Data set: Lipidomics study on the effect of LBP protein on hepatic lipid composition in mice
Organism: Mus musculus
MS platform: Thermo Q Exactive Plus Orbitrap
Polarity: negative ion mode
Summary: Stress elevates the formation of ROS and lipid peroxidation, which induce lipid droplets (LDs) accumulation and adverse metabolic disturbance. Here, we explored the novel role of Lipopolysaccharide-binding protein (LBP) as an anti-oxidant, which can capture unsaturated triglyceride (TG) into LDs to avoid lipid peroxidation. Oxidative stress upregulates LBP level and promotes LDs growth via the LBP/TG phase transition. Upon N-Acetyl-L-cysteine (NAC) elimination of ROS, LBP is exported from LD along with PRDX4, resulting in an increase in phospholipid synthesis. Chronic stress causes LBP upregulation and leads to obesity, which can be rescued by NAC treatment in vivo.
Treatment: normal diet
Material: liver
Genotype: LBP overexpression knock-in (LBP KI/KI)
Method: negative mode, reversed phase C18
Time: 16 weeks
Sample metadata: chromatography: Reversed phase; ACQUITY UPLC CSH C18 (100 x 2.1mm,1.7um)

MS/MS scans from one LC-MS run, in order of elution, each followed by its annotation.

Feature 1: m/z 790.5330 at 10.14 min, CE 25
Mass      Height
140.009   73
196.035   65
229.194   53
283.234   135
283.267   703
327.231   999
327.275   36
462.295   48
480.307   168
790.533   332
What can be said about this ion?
Likely formula C45H78NO8P ([M-H]-, ion C45H77NO8P-).
Peak formulas, by exact mass: 229.194 C17H25-; 327.231 C22H31O2-; 462.295 C23H45NO6P-; 790.533 C45H77NO8P- (precursor)

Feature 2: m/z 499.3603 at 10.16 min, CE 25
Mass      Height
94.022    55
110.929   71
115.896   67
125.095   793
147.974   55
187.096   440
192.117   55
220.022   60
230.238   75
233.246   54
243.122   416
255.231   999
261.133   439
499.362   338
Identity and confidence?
Composition C28H51O7-; not identified further. Likely class: Glycerolipids.
Peak formulas, by exact mass: 125.095 C8H13O-; 187.096 C9H15O4-; 243.122 C12H19O5-; 255.231 C16H31O2-; 261.133 C12H21O6-; 499.362 C28H51O7- (precursor)

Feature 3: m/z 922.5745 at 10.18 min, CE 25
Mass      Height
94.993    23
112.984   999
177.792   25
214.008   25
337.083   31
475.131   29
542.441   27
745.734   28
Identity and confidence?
Composition C48H86NNaO12P-; not identified further. This ion alone may not settle the call.
Peak formulas, by exact mass: 112.984 C2H2NaO4-

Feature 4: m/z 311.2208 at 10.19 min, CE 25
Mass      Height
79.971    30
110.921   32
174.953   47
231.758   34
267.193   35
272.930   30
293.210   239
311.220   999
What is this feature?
Likely formula C18H32O4 ([M-H]-, ion C18H31O4-).
Peak formulas, by exact mass: 293.210 C18H29O3- (loss of H2O); 311.220 C18H31O4- (precursor)

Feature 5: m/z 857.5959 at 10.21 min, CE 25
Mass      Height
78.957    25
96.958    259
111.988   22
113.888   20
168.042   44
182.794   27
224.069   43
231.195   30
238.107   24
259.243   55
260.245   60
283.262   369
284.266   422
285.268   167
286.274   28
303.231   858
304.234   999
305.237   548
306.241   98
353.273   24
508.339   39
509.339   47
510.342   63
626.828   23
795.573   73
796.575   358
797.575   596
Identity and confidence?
No confident match or formula.

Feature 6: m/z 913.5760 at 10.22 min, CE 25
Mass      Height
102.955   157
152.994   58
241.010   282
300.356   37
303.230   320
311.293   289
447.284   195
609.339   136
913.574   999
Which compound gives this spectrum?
Level 3: PI 20:0_20:4 | C49H87O13P | [M-H]-.
Peak formulas, by exact mass: 152.994 C3H6O5P-; 241.010 C6H10O8P-; 303.230 C20H31O2-; 311.293 C20H39O2-; 447.284 C23H44O6P-; 913.574 C49H86O13P- (precursor)

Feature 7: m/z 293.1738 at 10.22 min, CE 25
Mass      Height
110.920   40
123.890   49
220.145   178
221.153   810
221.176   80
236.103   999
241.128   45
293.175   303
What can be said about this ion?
Likely formula C17H26O4 ([M-H]-, ion C17H25O4-).
Peak formulas, by exact mass: 220.145 C14H20O2-•; 221.153 C14H21O2- (loss of C3H4O2); 236.103 C13H16O4-•; 293.175 C17H25O4- (precursor)
Possible structures for C17H26O4 [M-H]- (probability): 0.37 CC(C)(C)C1=CC(O)(CCC(=O)O)C=C(C(C)(C)C)C1=O; 0.04 CCOC(=O)C1=CC(O)(C(C)(C)C)C(=O)C(C(C)(C)C)=C1; 0.04 (3,5-ditert-butyl-4-hydroxyphenyl) 3-hydroxypropanoate, CC(C)(C)c1cc(OC(=O)CCO)cc(C(C)(C)C)c1O; 0.55 other

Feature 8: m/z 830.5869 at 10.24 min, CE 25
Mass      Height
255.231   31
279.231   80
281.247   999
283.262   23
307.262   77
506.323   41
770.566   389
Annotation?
Lipid: PC 18:1_18:1 (C44H84NO8P, [M+HCOO]-).
Peak formulas, by exact mass: 279.231 C18H31O2-; 281.247 C18H33O2-; 307.262 C20H35O2-; 770.566 C43H81NO8P- (loss of C2H4O2)

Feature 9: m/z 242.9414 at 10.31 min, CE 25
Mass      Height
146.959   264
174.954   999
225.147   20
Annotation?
Unknown.

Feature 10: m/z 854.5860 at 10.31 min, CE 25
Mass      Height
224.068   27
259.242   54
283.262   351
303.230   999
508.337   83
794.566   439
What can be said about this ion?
PC 18:0_20:4, C46H84NO8P, [M+HCOO]-; phosphatidylcholine by its class-specific fragments. Double-bond positions are not determined.
Peak formulas, by exact mass: 259.242 C19H31-; 283.262 C18H35O2-; 303.230 C20H31O2-; 508.337 C25H51NO7P-; 794.566 C45H81NO8P- (loss of C2H4O2)

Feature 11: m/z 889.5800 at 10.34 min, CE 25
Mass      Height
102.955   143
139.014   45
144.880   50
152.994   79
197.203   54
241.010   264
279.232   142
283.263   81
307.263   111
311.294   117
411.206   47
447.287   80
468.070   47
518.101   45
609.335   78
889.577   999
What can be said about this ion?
phosphatidylinositol; PI 38:2; C47H87O13P; [M-H]-.
Peak formulas, by exact mass: 152.994 C3H6O5P-; 241.010 C6H10O8P-; 311.294 C20H39O2-; 411.206 C25H32O3P-; 447.287 C30H39O3-; 609.335 C29H54O11P-; 889.577 C47H86O13P- (precursor)

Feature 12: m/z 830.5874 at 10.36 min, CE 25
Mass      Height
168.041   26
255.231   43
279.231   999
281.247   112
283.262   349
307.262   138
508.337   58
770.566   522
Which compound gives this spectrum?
phosphatidylcholine; PC 18:0_18:2; C44H84NO8P; [M+HCOO]-.
Peak formulas, by exact mass: 255.231 C16H31O2-; 279.231 C18H31O2-; 281.247 C18H33O2-; 283.262 C18H35O2-; 307.262 C20H35O2-; 508.337 C25H51NO7P-; 770.566 C43H81NO8P- (loss of C2H4O2)
